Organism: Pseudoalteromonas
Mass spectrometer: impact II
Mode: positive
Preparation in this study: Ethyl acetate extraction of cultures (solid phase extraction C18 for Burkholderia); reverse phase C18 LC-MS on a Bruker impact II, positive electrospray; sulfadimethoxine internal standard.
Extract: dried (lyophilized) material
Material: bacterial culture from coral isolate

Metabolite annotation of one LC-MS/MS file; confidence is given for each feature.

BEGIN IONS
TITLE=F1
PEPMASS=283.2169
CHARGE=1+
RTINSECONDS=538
79.0541 4 C6H7+
103.0547 4 C8H7+
105.0698 56 C8H9+
106.0733 5
136.0985 7 C8H12N2+•
149.1072 6 C9H13N2+
179.1537 11 C11H19N2+
192.1619 4
283.2171 100 precursor
END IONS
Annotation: The ion is C19H27N2+.

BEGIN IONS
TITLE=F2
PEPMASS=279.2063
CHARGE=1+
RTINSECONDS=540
82.0651 22 C5H8N+
105.0696 33 C8H9+
108.0801 6 C7H10N+
121.0754 6 C7H9N2+
132.0675 7 C8H8N2+•
134.0833 8 C8H10N2+•
152.1428 43 C10H18N+
153.1467 5
164.1429 9 C11H18N+
206.1900 6 C14H24N+ (loss of C2H3NO2)
233.2009 50 C15H25N2+ (loss of CH2O2)
234.2028 8
260.1637 7
279.2058 100 precursor
END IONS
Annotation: The ion is C16H27N2O2+.

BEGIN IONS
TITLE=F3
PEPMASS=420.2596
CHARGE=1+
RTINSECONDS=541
135.0297 7 C5H3N4O+
152.0564 100 C5H6N5O+
153.0594 6
402.2500 6 C21H32N5O3+ (loss of H2O)
420.2599 55 precursor
END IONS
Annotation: Likely formula C21H33N5O4 ([M+H]+, ion C21H34N5O4+).
Structure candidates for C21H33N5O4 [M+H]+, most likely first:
- O=C(O)CCCCCCCCCCCCCCC(=O)Nc1nc2[nH]cnc2c(=O)[nH]1 (in silico): 0.23
- none of these: 0.77

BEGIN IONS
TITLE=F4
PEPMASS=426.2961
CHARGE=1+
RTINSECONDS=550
70.0646 21 C4H8N+
72.0809 5 C4H10N+
84.0809 7 C5H10N+
86.0965 100 C5H12N+
87.0993 6
88.0402 5 C3H6NO2+
95.0856 6 C7H11+
105.0695 15 C8H9+
116.0704 43 C5H10NO2+
130.0857 14 C6H12NO2+
135.1165 5 C10H15+
158.0923 11 C6H12N3O2+
166.1597 7 C11H20N+
170.1532 17 C10H20NO+
175.1183 9
197.1640 4 C11H21N2O+
198.1484 26 C11H20NO2+
212.1663 10
229.1545 59 C11H21N2O3+
230.1561 6
231.1695 10 C11H23N2O3+
311.2333 23 C17H31N2O3+
END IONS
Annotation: Likely formula C22H39N3O5 ([M+H]+, ion C22H40N3O5+).

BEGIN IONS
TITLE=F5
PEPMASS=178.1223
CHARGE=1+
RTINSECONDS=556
91.0545 2 C7H7+ (loss of C4H9NO)
94.0651 28 C6H8N+ (loss of C5H8O)
95.0685 2
105.0691 1 C8H9+ (loss of C3H7NO)
106.0648 2 C7H8N+ (loss of C4H8O)
107.0729 7 C7H9N+•
108.0795 2
120.0812 3 C8H10N+ (loss of C3H6O)
122.0596 4 C7H8NO+ (loss of C4H8)
122.0962 4 C8H12N+ (loss of C3H4O)
132.0804 5 C9H10N+ (loss of C2H6O)
134.0964 10 C9H12N+ (loss of C2H4O)
135.0676 5 C8H9NO+•
146.0961 3 C10H12N+ (loss of CH4O)
148.0754 10 C9H10NO+ (loss of C2H6)
150.0912 8 C9H12NO+ (loss of C2H4)
150.1272 2 C10H16N+ (loss of CO)
162.0907 23 C10H12NO+ (loss of CH4)
163.0984 32 C10H13NO+•
164.1027 4
178.1221 100 precursor
END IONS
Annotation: Likely formula C11H15NO ([M+H]+, ion C11H16NO+).

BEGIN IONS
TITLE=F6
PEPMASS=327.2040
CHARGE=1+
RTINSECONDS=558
86.0963 11 C5H12N+
105.0695 8 C8H9+
170.1537 3 C10H20NO+
197.0807 4 C11H12NNaO+•
198.1479 4 C11H20NO2+
327.2042 100 precursor
END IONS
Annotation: Likely formula C18H28N2O2 ([M+Na]+, ion C18H28N2NaO2+). This ion alone may not settle the call.

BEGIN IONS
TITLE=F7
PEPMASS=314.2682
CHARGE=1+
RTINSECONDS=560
105.0694 14 C8H9+
128.1439 5 C8H18N+
168.1379 69 C10H18NO+
169.1411 5
186.1486 100 C10H20NO2+
187.1518 12
200.1642 5 C11H22NO2+
314.2694 23 precursor
END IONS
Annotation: Likely formula C18H35NO3 ([M+H]+, ion C18H36NO3+).

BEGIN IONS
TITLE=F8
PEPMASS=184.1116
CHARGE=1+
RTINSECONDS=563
77.0383 8 C6H5+
79.0543 23 C6H7+
80.0498 6 C5H6N+
91.0542 29 C7H7+ (loss of C6H7N)
103.0549 20 C8H7+ (loss of C5H7N)
105.0698 100 C8H9+ (loss of C5H5N)
106.0735 14
115.0548 5 C9H7+ (loss of C4H7N)
117.0699 11 C9H9+ (loss of C4H5N)
168.0799 7 C12H10N+ (loss of CH4)
169.0872 5
173.1051 5
182.0955 6
184.1117 87 precursor
END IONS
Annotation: The ion is C13H14N+.

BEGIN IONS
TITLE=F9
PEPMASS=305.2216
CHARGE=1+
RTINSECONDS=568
72.0806 5 C4H10N+
86.0962 100 C5H12N+
87.0994 5
105.0695 86 C8H9+
106.0727 6
122.0960 68 C8H12N+
123.0996 6
156.1377 53 C9H18NO+
157.1413 5
184.1326 44 C10H18NO2+
185.1359 5
END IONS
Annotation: Likely formula C18H28N2O2 ([M+H]+, ion C18H29N2O2+).
Structure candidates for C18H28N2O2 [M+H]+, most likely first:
- 2-(butanoylamino)-4-methyl-N-(2-phenylethyl)pentanamide, CCCC(=O)NC(CC(C)C)C(=O)NCCc1ccccc1: 0.13
- CCCC(=O)NC(C(=O)NCCc1ccccc1)C(C)CC (in silico): 0.04
- none of these: 0.83

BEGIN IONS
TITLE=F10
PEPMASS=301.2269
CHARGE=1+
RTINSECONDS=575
79.0542 5 C6H7+
86.0967 5 C5H12N+
103.0538 5 C8H7+
105.0697 100 C8H9+
106.0729 8
121.0644 11 C8H9O+
197.1637 5 C11H21N2O+
299.2115 9
301.2271 63 precursor
END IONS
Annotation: Likely formula C19H28N2O ([M+H]+, ion C19H29N2O+).
Structure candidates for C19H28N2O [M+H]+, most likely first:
- CCC12CN3CC(CC)(CN(C1)C3c1ccc(C)cc1)C2O: 0.06
- CCC12CN3CC(CC)(CN(C1)C3c1ccccc1C)C2O: 0.05
- CCC12CN3CC(CC)(CN(C1)C3c1cccc(C)c1)C2O: 0.03
- none of these: 0.86

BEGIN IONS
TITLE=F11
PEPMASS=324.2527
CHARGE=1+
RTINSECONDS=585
74.0239 4 C2H4NO2+
81.0699 5 C6H9+
84.0808 26 C5H10N+
88.0391 24 C3H6NO2+
95.0854 7 C7H11+
121.1008 5 C9H13+
130.0859 100 C6H12NO2+
131.0895 5
177.1633 26 C13H21+
322.2572 7
324.2530 4 precursor
END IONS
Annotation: Ion formula probably C19H34NO3+.

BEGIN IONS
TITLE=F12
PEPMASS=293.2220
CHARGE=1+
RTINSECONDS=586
81.0338 5 C5H5O+
82.0650 15 C5H8N+
94.0661 2 C6H8N+
96.0810 2 C6H10N+
105.0696 4 C8H9+
108.0804 7 C7H10N+
121.0752 6 C7H9N2+
134.0839 6 C8H10N2+•
152.1427 29 C10H18N+
153.1461 3
156.1737 8 C10H22N+
164.1426 16 C11H18N+
166.1583 12 C11H20N+
179.1535 8 C11H19N2+
191.1540 5 C12H19N2+
203.1533 2 C13H19N2+ (loss of C4H10O2)
205.1692 3 C13H21N2+ (loss of C4H8O2)
220.2052 6 C15H26N+ (loss of C2H3NO2)
247.2168 46 C16H27N2+ (loss of CH2O2)
248.2196 6
293.2220 100 precursor
END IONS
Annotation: The ion is C17H29N2O2+.

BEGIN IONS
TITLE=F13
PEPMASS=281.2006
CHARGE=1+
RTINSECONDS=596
79.0541 2 C6H7+
94.0650 25 C6H8N+
95.0683 2
105.0696 26 C8H9+
106.0730 2
150.1274 42 C10H16N+
151.1307 5
162.1151 2
175.1225 9 C11H15N2+
190.1456 2
281.2006 100 precursor
END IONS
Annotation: Likely formula C19H24N2 ([M+H]+, ion C19H25N2+).

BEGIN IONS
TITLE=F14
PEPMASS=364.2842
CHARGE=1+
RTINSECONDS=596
81.0702 5 C6H9+
84.0807 18 C5H10N+
88.0393 15
105.0697 6 C8H9+
130.0860 100 C6H12NO2+
131.0892 7
364.2838 51 precursor
END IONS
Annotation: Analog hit: FA 16:2 amide of leucine | [M+H]+ | delta -2.0157 | -H2. Ion C22H38NO3+, neutral C22H37NO3. The scaffold is a hypothesis.

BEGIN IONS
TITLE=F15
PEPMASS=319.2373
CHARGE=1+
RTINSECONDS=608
86.0966 100 C5H12N+
87.0997 6
105.0698 72 C8H9+
106.0732 6
122.0964 76 C8H12N+
123.0996 6
170.1539 50 C10H20NO+
171.1576 5
198.1487 57 C11H20NO2+
199.1522 7
235.1808 5 C14H23N2O+ (loss of C5H8O)
END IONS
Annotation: Likely formula C19H30N2O2 ([M+H]+, ion C19H31N2O2+).

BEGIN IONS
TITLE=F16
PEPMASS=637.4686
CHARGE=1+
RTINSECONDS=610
86.0962 42 C5H12N+
105.0696 27 C8H9+
122.0960 96 C8H12N+
123.0994 8
170.1534 44 C10H20NO+
198.1483 47 C11H20NO2+
199.1519 5
235.1796 5 C14H23N2O+
319.2372 100 C19H31N2O2+
320.2408 18
END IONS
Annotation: The ion is C38H61N4O4+.

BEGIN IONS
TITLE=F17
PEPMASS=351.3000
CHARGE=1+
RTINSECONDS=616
105.0697 13 C8H9+
333.2898 18 C21H37N2O+ (loss of H2O)
334.2917 4
349.2864 4
351.2999 100 precursor
END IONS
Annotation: The ion is C21H39N2O2+.

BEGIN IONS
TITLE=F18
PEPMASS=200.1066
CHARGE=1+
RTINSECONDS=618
79.0542 12 C6H7+
86.0966 5
93.0698 5 C7H9+
103.0539 11 C8H7+ (loss of C5H7NO)
105.0698 100 C8H9+ (loss of C5H5NO)
106.0732 9
172.1115 39 C12H14N+ (loss of CO)
197.1050 6
200.1069 10 precursor
END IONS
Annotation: The ion is C13H14NO+.
Structure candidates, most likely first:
- 1-(2-phenylethyl)pyridin-1-ium-3-ol, Oc1ccc[n+](CCc2ccccc2)c1 as [M]+: 0.14
- 1-(2-phenylethyl)pyridin-4-one, O=c1ccn(CCc2ccccc2)cc1 as [M+H]+: 0.04
- 1-(2-phenylethyl)pyrrole-2-carbaldehyde, O=Cc1cccn1CCc1ccccc1 as [M+H]+: 0.04
- none of these: 0.78

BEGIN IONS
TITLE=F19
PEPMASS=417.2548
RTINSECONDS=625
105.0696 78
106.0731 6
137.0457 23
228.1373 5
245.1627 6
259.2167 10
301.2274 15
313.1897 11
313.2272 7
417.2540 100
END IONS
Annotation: Unassigned.

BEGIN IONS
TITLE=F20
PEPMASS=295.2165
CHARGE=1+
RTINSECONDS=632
94.0651 31 C6H8N+
95.0687 2
105.0699 27 C8H9+
106.0736 3
161.1076 4 C10H13N2+
162.1148 11 C10H14N2+•
164.1432 41 C11H18N+
165.1465 6
175.1227 28 C11H15N2+
176.1265 4
189.1387 5 C12H17N2+
266.1772 3
295.2166 100 precursor
END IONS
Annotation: The ion is C20H27N2+.
